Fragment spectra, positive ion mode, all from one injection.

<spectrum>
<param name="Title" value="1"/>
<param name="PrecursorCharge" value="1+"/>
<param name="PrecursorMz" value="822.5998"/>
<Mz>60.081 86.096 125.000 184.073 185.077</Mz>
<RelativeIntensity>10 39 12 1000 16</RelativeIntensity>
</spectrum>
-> The ion is C47H85NO8P+. Retention 18.2 min. CE 27.5.

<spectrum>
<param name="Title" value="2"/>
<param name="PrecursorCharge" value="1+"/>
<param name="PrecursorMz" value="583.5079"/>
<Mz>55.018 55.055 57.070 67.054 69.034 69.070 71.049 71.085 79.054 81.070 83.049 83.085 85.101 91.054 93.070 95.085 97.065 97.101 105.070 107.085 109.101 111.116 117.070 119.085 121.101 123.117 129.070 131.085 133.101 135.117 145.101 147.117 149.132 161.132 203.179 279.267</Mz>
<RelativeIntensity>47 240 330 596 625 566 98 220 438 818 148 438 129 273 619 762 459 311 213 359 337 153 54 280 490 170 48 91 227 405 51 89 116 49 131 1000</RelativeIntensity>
<assignment>"C3H3O+" "C4H7+" "C4H9+" "C5H7+" "C4H5O+" "C5H9+" "C4H7O+" "C5H11+" "C6H7+" "C6H9+" "C5H7O+" "C6H11+" "C6H13+" "C7H7+" "C7H9+" "C7H11+" "C6H9O+" "C7H13+" "C8H9+" "C8H11+" "C8H13+" "C8H15+" "C9H9+" "C9H11+" "C9H13+" "C9H15+" "C10H9+" "C10H11+" "C10H13+" "C10H15+" "C11H13+" "C11H15+" "C11H17+" "C12H17+" "C15H23+" "C19H35O+"</assignment>
</spectrum>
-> Ion C39H67O3+; neutral C39H66O3, RDBE 7; structure open. Retention 18.2 min. CE 27.5.

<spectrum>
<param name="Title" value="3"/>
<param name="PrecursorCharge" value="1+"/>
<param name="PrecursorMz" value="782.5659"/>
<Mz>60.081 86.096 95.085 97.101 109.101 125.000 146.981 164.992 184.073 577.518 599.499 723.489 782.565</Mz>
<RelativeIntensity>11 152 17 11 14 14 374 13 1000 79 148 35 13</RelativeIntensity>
<assignment>"" "C5H12N+" "" "" "" "" "C2H5NaO4P+" "" "" "C37H69O4+" "C37H68NaO4+" "" "C42H82NNaO8P+ precursor"</assignment>
</spectrum>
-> The ion is C42H82NNaO8P+. Class: Glycerophospholipids. Retention 18.2 min. CE 27.5.

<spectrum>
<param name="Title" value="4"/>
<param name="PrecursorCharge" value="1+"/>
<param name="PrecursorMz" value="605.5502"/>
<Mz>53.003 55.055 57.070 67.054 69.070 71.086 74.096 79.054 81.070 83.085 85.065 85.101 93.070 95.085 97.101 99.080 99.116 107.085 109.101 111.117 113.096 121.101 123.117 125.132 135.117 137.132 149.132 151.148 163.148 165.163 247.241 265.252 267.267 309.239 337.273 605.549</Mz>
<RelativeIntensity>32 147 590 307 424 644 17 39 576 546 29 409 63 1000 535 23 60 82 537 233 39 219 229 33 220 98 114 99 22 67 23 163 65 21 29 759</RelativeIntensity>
<assignment>"" "C4H7+" "C4H9+" "C5H7+" "C5H9+" "C5H11+" "" "" "C6H9+" "C6H11+" "" "C6H13+" "C7H9+" "C7H11+" "C7H13+" "" "C7H15+" "C8H11+" "C8H13+" "C8H15+" "" "C9H13+" "C9H15+" "" "C10H15+" "C10H17+" "C11H17+" "C11H19+" "" "C12H21+" "" "C18H33O+" "C18H35O+" "" "" "C39H73O4+ precursor"</assignment>
</spectrum>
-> The ion is C39H73O4+. Retention 18.3 min. CE 27.5.

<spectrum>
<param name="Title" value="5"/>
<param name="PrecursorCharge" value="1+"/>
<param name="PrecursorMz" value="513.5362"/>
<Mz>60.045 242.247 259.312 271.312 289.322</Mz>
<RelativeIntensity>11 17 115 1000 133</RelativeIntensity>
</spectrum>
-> Unassigned. Retention 18.3 min. CE 27.5.

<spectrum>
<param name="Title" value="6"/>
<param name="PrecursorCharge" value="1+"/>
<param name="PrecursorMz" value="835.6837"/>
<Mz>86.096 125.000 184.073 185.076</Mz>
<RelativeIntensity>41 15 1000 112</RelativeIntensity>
<assignment>"C5H12N+" "" "" ""</assignment>
</spectrum>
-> The ion is C46H96N2O8P+. Class: Glycerophospholipids. Retention 18.3 min. CE 27.5.

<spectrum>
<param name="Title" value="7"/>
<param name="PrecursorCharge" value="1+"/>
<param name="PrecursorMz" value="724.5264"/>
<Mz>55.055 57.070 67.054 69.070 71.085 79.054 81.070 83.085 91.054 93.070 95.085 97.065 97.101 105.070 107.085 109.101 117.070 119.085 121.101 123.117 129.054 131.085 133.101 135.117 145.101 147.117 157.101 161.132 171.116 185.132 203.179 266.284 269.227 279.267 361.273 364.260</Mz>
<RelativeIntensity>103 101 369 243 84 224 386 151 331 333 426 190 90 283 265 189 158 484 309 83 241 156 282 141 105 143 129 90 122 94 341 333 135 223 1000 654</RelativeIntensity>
<assignment>"C4H7+" "C4H9+" "C5H7+" "C5H9+" "C5H11+" "C6H7+" "C6H9+" "C6H11+" "C7H7+" "C7H9+" "C7H11+" "C6H9O+" "C7H13+" "C8H9+" "C8H11+" "C8H13+" "C9H9+" "C9H11+" "C9H13+" "C9H15+" "C6H9O3+" "C10H11+" "C10H13+" "C10H15+" "C11H13+" "C11H15+" "C12H13+" "C12H17+" "C13H15+" "C14H17+" "C15H23+" "C18H36N+" "C20H29+" "C19H35O+" "C23H37O3+" "C18H39NO4P+"</assignment>
</spectrum>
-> The ion is C41H75NO7P+. Class: Glycerophospholipids. Retention 18.3 min. CE 27.5.

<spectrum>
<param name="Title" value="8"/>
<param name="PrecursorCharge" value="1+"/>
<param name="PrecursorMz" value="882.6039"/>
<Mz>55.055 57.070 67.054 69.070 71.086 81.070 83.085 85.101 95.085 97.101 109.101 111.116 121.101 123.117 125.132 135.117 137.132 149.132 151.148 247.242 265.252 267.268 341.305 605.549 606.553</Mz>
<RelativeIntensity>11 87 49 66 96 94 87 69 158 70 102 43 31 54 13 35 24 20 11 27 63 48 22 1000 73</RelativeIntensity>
<assignment>"" "C4H9+" "C5H7+" "C5H9+" "C5H11+" "C6H9+" "C6H11+" "C6H13+" "C7H11+" "C7H13+" "C8H13+" "C8H15+" "" "C9H15+" "" "" "" "" "" "" "C18H33O+" "C18H35O+" "" "C39H73O4+" ""</assignment>
</spectrum>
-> Ion C45H89NO13P+, likely [M+NH4]+ of C45H85O13P; structure open. Class: Glycerophospholipids. Retention 18.3 min. CE 27.5.

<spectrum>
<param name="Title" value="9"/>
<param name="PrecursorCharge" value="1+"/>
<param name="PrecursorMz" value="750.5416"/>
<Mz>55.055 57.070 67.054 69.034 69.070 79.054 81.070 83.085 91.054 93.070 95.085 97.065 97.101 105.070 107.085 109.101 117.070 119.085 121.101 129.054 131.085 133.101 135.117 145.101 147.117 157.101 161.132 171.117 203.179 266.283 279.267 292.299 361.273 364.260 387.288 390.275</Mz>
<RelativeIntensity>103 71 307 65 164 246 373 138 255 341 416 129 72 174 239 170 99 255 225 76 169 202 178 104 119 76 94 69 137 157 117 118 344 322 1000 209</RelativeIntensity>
<assignment>"C4H7+" "C4H9+" "C5H7+" "C4H5O+" "C5H9+" "C6H7+" "C6H9+" "C6H11+" "C7H7+" "C7H9+" "C7H11+" "C6H9O+" "C7H13+" "C8H9+" "C8H11+" "C8H13+" "C9H9+" "C9H11+" "C9H13+" "C6H9O3+" "C10H11+" "C10H13+" "C10H15+" "C11H13+" "C11H15+" "C12H13+" "C12H17+" "C13H15+" "C15H23+" "C18H36N+" "C19H35O+" "C20H38N+" "C23H37O3+" "C18H39NO4P+" "C25H39O3+" "C20H41NO4P+"</assignment>
</spectrum>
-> The ion is C43H77NO7P+. Class: Glycerophospholipids. Retention 18.3 min. CE 27.5.

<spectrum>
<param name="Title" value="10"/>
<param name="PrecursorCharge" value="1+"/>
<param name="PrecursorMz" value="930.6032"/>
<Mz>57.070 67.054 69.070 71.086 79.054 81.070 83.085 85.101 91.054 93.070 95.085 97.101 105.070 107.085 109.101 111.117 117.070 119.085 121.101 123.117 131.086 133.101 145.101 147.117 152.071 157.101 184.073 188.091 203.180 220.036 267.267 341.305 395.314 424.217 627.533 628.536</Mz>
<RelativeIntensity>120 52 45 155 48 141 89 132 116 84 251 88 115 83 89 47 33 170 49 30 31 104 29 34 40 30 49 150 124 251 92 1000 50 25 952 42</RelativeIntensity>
<assignment>"C4H9+" "C5H7+" "C5H9+" "C5H11+" "C6H7+" "C6H9+" "C6H11+" "C6H13+" "C7H7+" "C7H9+" "C7H11+" "C7H13+" "C8H9+" "C8H11+" "C8H13+" "C8H15+" "" "C9H11+" "C9H13+" "" "" "C10H13+" "" "" "" "" "" "C8H14NO4+" "C15H23+" "C7H11NO5P+" "C18H35O+" "C21H41O3+" "C24H43O4+" "" "C41H71O4+" ""</assignment>
</spectrum>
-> Ion C49H89NO13P+, likely [M+H]+ of C49H88NO13P; structure open. Class: Glycerophospholipids. Retention 18.3 min. CE 27.5.
Structure candidates for C49H88NO13P [M+H]+, most likely first: 48% CCCCCC=CCC=CCC=CCC=CCCCC(=O)OC(COC(=O)CCCCCCCCCCCCCCCCC)COP(=O)(O)OCCNCC1(O)OCC(O)C(O)C1O; 52% other

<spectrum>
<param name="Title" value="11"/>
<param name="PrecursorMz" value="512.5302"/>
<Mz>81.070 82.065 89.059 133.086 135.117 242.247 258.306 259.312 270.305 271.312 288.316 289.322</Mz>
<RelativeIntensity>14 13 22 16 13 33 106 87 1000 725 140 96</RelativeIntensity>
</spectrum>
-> No confident match or formula. Retention 18.3 min. CE 27.5.

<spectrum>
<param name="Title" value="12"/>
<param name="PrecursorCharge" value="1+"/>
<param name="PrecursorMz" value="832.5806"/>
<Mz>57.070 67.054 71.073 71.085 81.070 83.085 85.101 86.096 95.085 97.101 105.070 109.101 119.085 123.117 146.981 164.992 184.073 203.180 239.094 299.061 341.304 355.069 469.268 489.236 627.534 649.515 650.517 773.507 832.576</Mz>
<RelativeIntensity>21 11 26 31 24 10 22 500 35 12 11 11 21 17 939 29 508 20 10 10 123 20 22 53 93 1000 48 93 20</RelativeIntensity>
<assignment>"" "" "" "" "" "" "" "C5H12N+" "" "" "" "" "" "" "C2H5NaO4P+" "" "" "" "" "" "C21H41O3+" "" "" "C25H39NaO6P+" "" "" "" "C43H75NaO8P+" "C46H84NNaO8P+ precursor"</assignment>
</spectrum>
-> Ion C46H84NNaO8P+, likely [M+Na]+ of C46H84NO8P; structure open. Class: Glycerophospholipids. Retention 18.4 min. CE 27.5.

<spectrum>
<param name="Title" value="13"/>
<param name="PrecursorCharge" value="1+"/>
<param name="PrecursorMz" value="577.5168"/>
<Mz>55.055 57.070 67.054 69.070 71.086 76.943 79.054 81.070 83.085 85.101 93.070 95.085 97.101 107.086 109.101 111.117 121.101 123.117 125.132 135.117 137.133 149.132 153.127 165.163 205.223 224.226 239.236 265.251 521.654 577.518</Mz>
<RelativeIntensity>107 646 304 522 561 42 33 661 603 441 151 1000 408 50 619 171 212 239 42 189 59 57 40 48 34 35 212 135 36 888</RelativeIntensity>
<assignment>"C4H7+" "C4H9+" "C5H7+" "C5H9+" "C5H11+" "" "" "C6H9+" "C6H11+" "C6H13+" "C7H9+" "C7H11+" "C7H13+" "C8H11+" "C8H13+" "C8H15+" "C9H13+" "C9H15+" "C9H17+" "C10H15+" "C10H17+" "C11H17+" "" "C12H21+" "" "" "C16H31O+" "C18H33O+" "" "C37H69O4+ precursor"</assignment>
</spectrum>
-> Best ion formula, uncertain: C37H69O4+. Retention 18.4 min. CE 27.5.

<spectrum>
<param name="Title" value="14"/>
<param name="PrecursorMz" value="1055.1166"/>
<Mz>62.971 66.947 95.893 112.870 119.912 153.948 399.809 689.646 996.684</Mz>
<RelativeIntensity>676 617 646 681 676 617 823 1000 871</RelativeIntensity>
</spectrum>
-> No confident match or formula. Retention 18.4 min. CE 27.5.

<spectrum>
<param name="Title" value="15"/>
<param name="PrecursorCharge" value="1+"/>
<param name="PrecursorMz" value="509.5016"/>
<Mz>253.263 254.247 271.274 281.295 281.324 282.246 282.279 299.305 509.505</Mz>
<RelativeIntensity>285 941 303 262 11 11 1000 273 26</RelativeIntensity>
<assignment>"C16H33N2+" "C16H32NO+" "C16H35N2O+" "C18H37N2+" "" "" "C18H36NO+" "C18H39N2O+" "C32H65N2O2+ precursor"</assignment>
</spectrum>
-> Ion C32H65N2O2+, likely [M+H]+ of C32H64N2O2; structure open. Class: Fatty Acyls. Retention 18.4 min. CE 27.5.
Structure candidates for C32H64N2O2 [M+H]+, most likely first: 50% N-[2-(tetradecanoylamino)ethyl]hexadecanamide, CCCCCCCCCCCCCCCC(=O)NCCNC(=O)CCCCCCCCCCCCC; 50% other

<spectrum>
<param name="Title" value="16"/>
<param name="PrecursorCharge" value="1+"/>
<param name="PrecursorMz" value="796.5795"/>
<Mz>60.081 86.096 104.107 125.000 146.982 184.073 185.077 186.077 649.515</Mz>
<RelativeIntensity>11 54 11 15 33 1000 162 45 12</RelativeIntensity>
<assignment>"" "C5H12N+" "" "" "" "" "" "" ""</assignment>
</spectrum>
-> Ion C45H83NO8P+, likely [M+H]+ of C45H82NO8P; structure open. Retention 18.4 min. CE 27.5.

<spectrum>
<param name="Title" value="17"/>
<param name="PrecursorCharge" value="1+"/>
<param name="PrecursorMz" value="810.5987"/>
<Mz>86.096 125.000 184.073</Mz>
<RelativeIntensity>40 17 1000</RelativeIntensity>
<assignment>"C5H12N+" "" ""</assignment>
</spectrum>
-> Ion C46H85NO8P+, likely [M+H]+ of C46H84NO8P; structure open. Class: Glycerophospholipids. Retention 18.4 min. CE 27.5.

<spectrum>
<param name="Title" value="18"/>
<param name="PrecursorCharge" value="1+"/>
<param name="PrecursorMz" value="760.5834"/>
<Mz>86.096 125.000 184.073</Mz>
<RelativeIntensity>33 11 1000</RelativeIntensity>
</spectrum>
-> Ion C42H83NO8P+, likely [M+H]+ of C42H82NO8P; structure open. Class: Glycerophospholipids. Retention 18.4 min. CE 27.5.

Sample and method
Acquired on: Thermo Q Exactive Orbitrap
Method: positive mode
Run type: pooled QC
This injection: treatment: Control Diet; material: Heart; genotype: WT; sample source: Heart
Study: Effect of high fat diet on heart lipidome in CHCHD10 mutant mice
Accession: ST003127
